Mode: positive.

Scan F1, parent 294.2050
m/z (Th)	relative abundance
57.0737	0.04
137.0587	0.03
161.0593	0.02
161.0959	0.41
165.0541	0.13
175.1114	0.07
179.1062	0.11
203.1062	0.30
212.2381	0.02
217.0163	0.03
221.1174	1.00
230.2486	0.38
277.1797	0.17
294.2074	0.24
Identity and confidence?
Composition C17H28NO3+; not identified further. (p = 1.00). Eluted at 0.9 min.
Peak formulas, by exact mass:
- 294.2074 = precursor
- 277.1797 = C17H25O3+ loss of NH3
- 221.1174 = C13H17O3+ loss of C4H11N
- 179.1062 = C11H15O2+
- 175.1114 = C12H15O+
- 165.0541 = C9H9O3+
- 161.0959 = C11H13O+

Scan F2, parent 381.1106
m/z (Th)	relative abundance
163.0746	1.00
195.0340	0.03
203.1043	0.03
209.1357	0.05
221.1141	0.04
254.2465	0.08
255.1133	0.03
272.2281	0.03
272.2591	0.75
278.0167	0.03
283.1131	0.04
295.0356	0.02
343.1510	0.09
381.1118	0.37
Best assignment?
Unassigned. Eluted at 1.0 min.

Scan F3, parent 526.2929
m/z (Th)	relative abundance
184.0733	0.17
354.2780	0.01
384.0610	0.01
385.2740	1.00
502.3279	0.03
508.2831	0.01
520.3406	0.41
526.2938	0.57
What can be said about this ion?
Composition C27H45NO7P+; not identified further. Likely class: Glycerophospholipids. (p = 1.00). Eluted at 1.2 min.
Peak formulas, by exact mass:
- 526.2938 = precursor
- 385.2740 = C25H37O3+
- 184.0733 = C5H15NO4P+

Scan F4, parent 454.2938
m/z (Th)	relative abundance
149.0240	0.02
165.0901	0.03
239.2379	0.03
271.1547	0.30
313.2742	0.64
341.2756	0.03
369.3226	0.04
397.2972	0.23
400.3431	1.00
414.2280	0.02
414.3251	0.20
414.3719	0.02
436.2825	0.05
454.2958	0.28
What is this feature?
Level 3: LPE 16:0 | C21H44NO7P | [M+H]+. Branching and the place of the chain on the backbone are not determined. Eluted at 1.6 min.
Peak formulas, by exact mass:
- 454.2958 = precursor
- 436.2825 = C21H43NO6P+ loss of H2O
- 313.2742 = C19H37O3+

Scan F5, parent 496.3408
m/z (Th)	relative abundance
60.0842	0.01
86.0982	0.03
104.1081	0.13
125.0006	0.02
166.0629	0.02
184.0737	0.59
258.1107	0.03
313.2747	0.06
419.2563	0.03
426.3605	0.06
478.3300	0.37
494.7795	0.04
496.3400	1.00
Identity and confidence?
Level 3: LPC 16:0 | C24H50NO7P | [M+H]+. Eluted at 1.6 min.
Peak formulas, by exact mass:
- 496.3400 = precursor
- 478.3300 = C24H49NO6P+ loss of H2O
- 419.2563 = C21H40O6P+ loss of C3H11NO
- 313.2747 = C19H37O3+
- 258.1107 = C8H21NO6P+
- 184.0737 = C5H15NO4P+

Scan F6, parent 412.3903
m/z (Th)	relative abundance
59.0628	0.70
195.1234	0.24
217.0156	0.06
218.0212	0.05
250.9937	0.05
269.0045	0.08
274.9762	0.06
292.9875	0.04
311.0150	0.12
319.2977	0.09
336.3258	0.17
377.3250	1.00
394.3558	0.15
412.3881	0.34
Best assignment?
Unassigned. Eluted at 1.8 min.

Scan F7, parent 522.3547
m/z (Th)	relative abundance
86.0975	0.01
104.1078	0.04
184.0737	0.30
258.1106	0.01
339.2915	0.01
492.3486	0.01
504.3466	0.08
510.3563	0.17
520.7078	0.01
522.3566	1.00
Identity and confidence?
lysophosphatidylcholine; LPC 18:1; C26H52NO7P; [M+H]+. Eluted at 1.9 min.
Peak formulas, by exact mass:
- 522.3566 = precursor
- 504.3466 = C26H51NO6P+ loss of H2O
- 184.0737 = C5H15NO4P+
- 104.1078 = C5H14NO+

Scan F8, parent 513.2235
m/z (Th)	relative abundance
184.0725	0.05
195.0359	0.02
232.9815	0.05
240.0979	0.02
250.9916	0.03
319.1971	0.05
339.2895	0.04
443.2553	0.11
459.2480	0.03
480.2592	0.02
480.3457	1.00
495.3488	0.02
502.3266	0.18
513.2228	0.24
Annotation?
Not annotated. Eluted at 1.9 min.

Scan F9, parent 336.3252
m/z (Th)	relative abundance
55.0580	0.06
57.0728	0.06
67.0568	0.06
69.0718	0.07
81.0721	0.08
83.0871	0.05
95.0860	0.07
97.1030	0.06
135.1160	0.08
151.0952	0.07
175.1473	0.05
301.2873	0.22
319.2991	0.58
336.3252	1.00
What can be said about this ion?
Composition C22H42NO+; not identified further. (p = 0.98). Eluted at 2.0 min.
Peak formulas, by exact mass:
- 336.3252 = precursor
- 319.2991 = C22H39O+ loss of NH3
- 175.1473 = C13H19+
- 135.1160 = C10H15+
- 95.0860 = C7H11+

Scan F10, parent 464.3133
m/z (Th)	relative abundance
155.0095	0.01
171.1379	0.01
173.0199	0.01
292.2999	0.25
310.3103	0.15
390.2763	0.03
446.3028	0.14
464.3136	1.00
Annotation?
Lipid LPE O-18:2 (C23H46NO6P, [M+H]+); chains and positions are not fixed. (p = 0.95). Eluted at 2.2 min.
Peak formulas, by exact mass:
- 464.3136 = precursor
- 446.3028 = C23H45NO5P+ loss of H2O
- 390.2763 = C20H41NO4P+ loss of C3H6O2
- 310.3103 = C20H40NO+
- 292.2999 = C20H38N+

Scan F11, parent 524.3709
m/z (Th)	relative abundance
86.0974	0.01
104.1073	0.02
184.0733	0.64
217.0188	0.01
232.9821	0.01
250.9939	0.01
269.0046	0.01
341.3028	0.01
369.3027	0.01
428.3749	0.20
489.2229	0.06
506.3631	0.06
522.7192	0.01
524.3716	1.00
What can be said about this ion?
[M+H]+ of LPC 18:0, C26H54NO7P (rule-based lipid annotation). Eluted at 2.3 min.
Peak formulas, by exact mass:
- 524.3716 = precursor
- 506.3631 = C26H53NO6P+ loss of H2O
- 428.3749 = C25H50NO4+ loss of CH5O3P
- 184.0733 = C5H15NO4P+

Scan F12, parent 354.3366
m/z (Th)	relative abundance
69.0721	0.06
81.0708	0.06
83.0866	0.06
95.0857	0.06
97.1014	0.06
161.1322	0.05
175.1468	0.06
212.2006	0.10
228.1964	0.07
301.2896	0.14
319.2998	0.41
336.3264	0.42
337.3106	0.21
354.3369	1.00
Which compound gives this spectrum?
Composition C22H44NO2+; not identified further. (p = 1.00). Eluted at 2.6 min.
Peak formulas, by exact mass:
- 354.3369 = precursor
- 337.3106 = C22H41O2+ loss of NH3
- 336.3264 = C22H42NO+ loss of H2O
- 319.2998 = C22H39O+ loss of H2O + NH3
- 301.2896 = C22H37+ loss of 2 H2O + NH3
- 228.1964 = C13H26NO2+
- 212.2006 = C13H26NO+
- 161.1322 = C12H17+
- 97.1014 = C7H13+
- 95.0857 = C7H11+
- 83.0866 = C6H11+
- 81.0708 = C6H9+

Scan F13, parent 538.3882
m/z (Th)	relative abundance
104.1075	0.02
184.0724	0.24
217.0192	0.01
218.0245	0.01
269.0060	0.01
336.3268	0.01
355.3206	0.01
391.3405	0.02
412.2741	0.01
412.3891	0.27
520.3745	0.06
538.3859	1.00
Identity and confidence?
[M+H]+ of LPC 19:0, C27H56NO7P (rule-based lipid annotation). Eluted at 2.7 min.
Peak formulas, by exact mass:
- 538.3859 = precursor
- 520.3745 = C27H55NO6P+ loss of H2O
- 184.0724 = C5H15NO4P+
- 104.1075 = C5H14NO+

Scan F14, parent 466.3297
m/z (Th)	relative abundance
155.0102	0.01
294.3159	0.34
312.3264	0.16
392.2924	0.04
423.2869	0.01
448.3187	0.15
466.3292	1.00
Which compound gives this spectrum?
Ion C23H49NO6P+, likely [M+H]+ of C23H48NO6P; structure open. Likely class: Glycerophospholipids. (p = 0.98). Eluted at 2.9 min.
Peak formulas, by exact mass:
- 466.3292 = precursor
- 448.3187 = C23H47NO5P+ loss of H2O
- 392.2924 = C20H43NO4P+ loss of C3H6O2
- 312.3264 = C20H42NO+
- 294.3159 = C20H40N+

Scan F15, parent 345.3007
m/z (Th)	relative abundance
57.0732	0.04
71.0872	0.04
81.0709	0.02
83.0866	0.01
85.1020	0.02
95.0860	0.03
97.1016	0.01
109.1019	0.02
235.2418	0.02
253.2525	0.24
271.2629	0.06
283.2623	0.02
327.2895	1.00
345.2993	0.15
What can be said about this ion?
Composition C20H41O4+; not identified further. Likely class: Glycerolipids. (p = 1.00). Eluted at 3.2 min.
Peak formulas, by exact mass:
- 345.2993 = precursor
- 327.2895 = C20H39O3+ loss of H2O
- 271.2629 = C17H35O2+ loss of C3H6O2
- 253.2525 = C17H33O+ loss of C3H8O3

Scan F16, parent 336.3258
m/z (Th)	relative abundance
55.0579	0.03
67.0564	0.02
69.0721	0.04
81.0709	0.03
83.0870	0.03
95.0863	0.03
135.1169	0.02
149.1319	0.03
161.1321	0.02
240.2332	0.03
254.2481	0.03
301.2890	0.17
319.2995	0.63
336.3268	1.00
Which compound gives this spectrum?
Composition C22H42NO+; not identified further. (p = 0.99). Eluted at 3.9 min.
Peak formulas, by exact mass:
- 336.3268 = precursor
- 319.2995 = C22H39O+ loss of NH3
- 301.2890 = C22H37+ loss of H2O + NH3
- 254.2481 = C16H32NO+ loss of C6H10
- 240.2332 = C15H30NO+ loss of C7H12
- 149.1319 = C11H17+
- 95.0863 = C7H11+
- 81.0709 = C6H9+

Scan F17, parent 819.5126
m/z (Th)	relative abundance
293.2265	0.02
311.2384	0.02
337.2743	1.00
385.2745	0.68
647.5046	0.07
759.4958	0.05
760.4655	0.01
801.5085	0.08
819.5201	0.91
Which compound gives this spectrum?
Tentative composition C46H76O10P+. Eluted at 4.6 min.
Peak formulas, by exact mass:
- 819.5201 = precursor
- 801.5085 = C46H74O9P+ loss of H2O
- 759.4958 = C44H72O8P+ loss of C2H4O2
- 385.2745 = C25H37O3+
- 337.2743 = C21H37O3+

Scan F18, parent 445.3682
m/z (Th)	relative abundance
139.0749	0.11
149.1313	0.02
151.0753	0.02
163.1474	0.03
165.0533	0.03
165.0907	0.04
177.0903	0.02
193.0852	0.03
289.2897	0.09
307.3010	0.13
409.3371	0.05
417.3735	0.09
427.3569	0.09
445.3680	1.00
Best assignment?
Composition C29H49O3+; not identified further. (p = 0.98). Eluted at 5.0 min.
Peak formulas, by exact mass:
- 445.3680 = precursor
- 427.3569 = C29H47O2+ loss of H2O
- 417.3735 = C28H49O2+ loss of CO
- 307.3010 = C21H39O+
- 289.2897 = C21H37+
- 193.0852 = C11H13O3+
- 177.0903 = C11H13O2+
- 165.0907 = C10H13O2+
- 163.1474 = C12H19+
- 151.0753 = C9H11O2+
- 139.0749 = C8H11O2+

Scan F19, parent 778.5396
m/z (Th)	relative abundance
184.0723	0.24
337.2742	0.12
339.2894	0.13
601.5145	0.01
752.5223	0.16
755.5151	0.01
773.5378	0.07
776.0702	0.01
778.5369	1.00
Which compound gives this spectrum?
Level 3: PC 36:6 | C44H76NO8P | [M+H]+. Eluted at 5.2 min.
Peak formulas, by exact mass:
- 778.5369 = precursor
- 752.5223 = C42H75NO8P+ loss of C2H2
- 339.2894 = C21H39O3+
- 337.2742 = C21H37O3+
- 184.0723 = C9H12O4+•

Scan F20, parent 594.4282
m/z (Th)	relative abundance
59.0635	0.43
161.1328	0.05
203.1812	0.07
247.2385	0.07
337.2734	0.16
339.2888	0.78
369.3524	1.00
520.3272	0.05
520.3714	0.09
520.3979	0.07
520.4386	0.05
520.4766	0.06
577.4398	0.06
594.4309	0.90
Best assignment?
No annotation. Eluted at 5.2 min.

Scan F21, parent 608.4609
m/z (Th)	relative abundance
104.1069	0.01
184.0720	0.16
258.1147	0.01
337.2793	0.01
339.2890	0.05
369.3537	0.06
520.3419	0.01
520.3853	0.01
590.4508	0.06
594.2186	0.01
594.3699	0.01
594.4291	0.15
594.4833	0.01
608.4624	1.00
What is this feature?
LPC 24:0, C32H66NO7P, [M+H]+; lysophosphatidylcholine by its class-specific fragments. Branching and the place of the chain on the backbone are not determined. Eluted at 5.2 min.
Peak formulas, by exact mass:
- 608.4624 = precursor
- 339.2890 = C21H39O3+
- 104.1069 = C5H14NO+

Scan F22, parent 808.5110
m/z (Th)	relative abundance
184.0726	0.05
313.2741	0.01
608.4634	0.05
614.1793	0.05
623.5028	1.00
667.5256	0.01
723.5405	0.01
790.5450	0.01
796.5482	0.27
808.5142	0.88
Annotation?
Fragments are those of a phosphatidylserine. Mass fits PS 38:6, C44H74NO10P, as [M+H]+. Eluted at 5.2 min.
Peak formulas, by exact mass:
- 808.5142 = precursor
- 608.4634 = C32H67NO7P+

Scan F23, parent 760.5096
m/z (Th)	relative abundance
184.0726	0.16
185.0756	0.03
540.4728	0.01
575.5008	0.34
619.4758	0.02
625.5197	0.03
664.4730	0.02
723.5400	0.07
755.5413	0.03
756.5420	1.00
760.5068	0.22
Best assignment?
Fragments are those of a phosphatidylserine. Mass fits PS 34:2, C40H74NO10P, as [M+H]+. Sum composition; the individual chains are not resolved. Eluted at 5.4 min.
Peak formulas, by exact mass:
- 760.5068 = precursor
- 575.5008 = C37H67O4+

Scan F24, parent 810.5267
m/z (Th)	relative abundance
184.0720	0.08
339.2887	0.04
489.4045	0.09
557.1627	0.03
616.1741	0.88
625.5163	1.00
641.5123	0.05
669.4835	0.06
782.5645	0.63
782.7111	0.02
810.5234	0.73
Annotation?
Level 3: PS 38:5 | C44H76NO10P | [M+H]+. Eluted at 5.4 min.
Peak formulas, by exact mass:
- 810.5234 = precursor
- 669.4835 = C38H70O7P+
- 489.4045 = C28H58O4P+
- 339.2887 = C21H39O3+

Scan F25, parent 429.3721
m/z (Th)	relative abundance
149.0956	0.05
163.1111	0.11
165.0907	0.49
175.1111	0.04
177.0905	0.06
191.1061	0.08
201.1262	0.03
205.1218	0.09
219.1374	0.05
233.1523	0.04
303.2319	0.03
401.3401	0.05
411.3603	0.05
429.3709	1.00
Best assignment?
Composition C29H49O2+; not identified further. Likely class: Prenol lipids. (p = 0.99). Eluted at 5.4 min.
Peak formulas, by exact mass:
- 429.3709 = precursor
- 411.3603 = C29H47O+ loss of H2O
- 401.3401 = C27H45O2+ loss of C2H4
- 303.2319 = C20H31O2+
- 219.1374 = C14H19O2+
- 205.1218 = C13H17O2+
- 191.1061 = C12H15O2+
- 177.0905 = C11H13O2+
- 175.1111 = C12H15O+
- 165.0907 = C10H13O2+
- 163.1111 = C11H15O+
- 149.0956 = C10H13O+

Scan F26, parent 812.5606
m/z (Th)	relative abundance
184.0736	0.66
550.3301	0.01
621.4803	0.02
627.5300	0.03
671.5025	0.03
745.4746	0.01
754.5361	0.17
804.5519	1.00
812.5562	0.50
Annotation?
Unassigned. Eluted at 5.7 min.

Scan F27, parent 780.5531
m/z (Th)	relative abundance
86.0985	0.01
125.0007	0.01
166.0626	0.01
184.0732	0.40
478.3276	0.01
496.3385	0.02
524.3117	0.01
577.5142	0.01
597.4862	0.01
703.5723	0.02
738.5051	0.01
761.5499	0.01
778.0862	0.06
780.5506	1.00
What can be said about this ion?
Fragments are those of a phosphatidylcholine. Mass fits PC 36:5, C44H78NO8P, as [M+H]+. Eluted at 5.8 min.
Peak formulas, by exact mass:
- 780.5506 = precursor
- 496.3385 = C24H51NO7P+
- 184.0732 = C5H15NO4P+

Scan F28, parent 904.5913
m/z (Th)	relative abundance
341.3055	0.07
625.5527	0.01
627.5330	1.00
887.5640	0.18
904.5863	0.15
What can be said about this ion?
Ion C47H87NO13P+, likely [M+NH4]+ of C47H83O13P; structure open. Likely class: Glycerophospholipids. (p = 0.99). Eluted at 5.9 min.
Peak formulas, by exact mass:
- 904.5863 = precursor
- 887.5640 = C47H84O13P+ loss of NH3
- 627.5330 = C41H71O4+
- 341.3055 = C21H41O3+

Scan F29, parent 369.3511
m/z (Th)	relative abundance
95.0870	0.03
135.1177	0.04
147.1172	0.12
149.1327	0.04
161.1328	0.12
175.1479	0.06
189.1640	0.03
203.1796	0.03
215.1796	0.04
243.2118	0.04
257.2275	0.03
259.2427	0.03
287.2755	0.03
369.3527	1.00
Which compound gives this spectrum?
Composition C27H45+; not identified further. Likely class: Steroids and steroid derivatives. (p = 1.00). Eluted at 6.0 min.
Peak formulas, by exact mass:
- 369.3527 = precursor
- 259.2427 = C19H31+
- 257.2275 = C19H29+
- 243.2118 = C18H27+
- 215.1796 = C16H23+
- 203.1796 = C15H23+
- 189.1640 = C14H21+
- 175.1479 = C13H19+
- 161.1328 = C12H17+
- 149.1327 = C11H17+
- 147.1172 = C11H15+
- 135.1177 = C10H15+

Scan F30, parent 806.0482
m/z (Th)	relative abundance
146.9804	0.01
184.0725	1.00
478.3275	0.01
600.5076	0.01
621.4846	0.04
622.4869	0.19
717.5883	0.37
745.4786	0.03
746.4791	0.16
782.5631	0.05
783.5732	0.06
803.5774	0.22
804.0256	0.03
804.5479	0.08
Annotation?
Unassigned. Eluted at 6.1 min.

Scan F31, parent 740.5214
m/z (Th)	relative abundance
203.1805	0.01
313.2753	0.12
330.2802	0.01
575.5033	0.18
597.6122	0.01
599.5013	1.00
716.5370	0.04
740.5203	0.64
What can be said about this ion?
Lipid: PE 36:4 (C41H74NO8P, [M+H]+). Sum composition; the individual chains are not resolved. Eluted at 6.4 min.
Peak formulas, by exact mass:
- 740.5203 = precursor
- 599.5013 = C39H67O4+
- 575.5033 = C37H67O4+
- 313.2753 = C19H37O3+

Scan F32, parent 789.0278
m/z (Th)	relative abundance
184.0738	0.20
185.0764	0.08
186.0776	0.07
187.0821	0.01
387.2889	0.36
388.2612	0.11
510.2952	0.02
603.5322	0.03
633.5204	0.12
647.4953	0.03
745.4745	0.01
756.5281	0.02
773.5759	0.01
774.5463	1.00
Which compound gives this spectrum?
Unassigned. Eluted at 6.4 min.

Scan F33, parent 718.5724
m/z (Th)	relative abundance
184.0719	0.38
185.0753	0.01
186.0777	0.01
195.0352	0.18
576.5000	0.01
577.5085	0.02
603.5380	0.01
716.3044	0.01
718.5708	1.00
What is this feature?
[M+H]+ of PC O-32:1, C40H80NO7P (rule-based lipid annotation). Eluted at 6.5 min.

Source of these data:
Source: Rattus norvegicus
Preparation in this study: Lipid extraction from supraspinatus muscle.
Sample metadata: health: rotator cuff tear; material: supraspinatus muscle; setting: right shoulder; time: 10 days after surgery
Project: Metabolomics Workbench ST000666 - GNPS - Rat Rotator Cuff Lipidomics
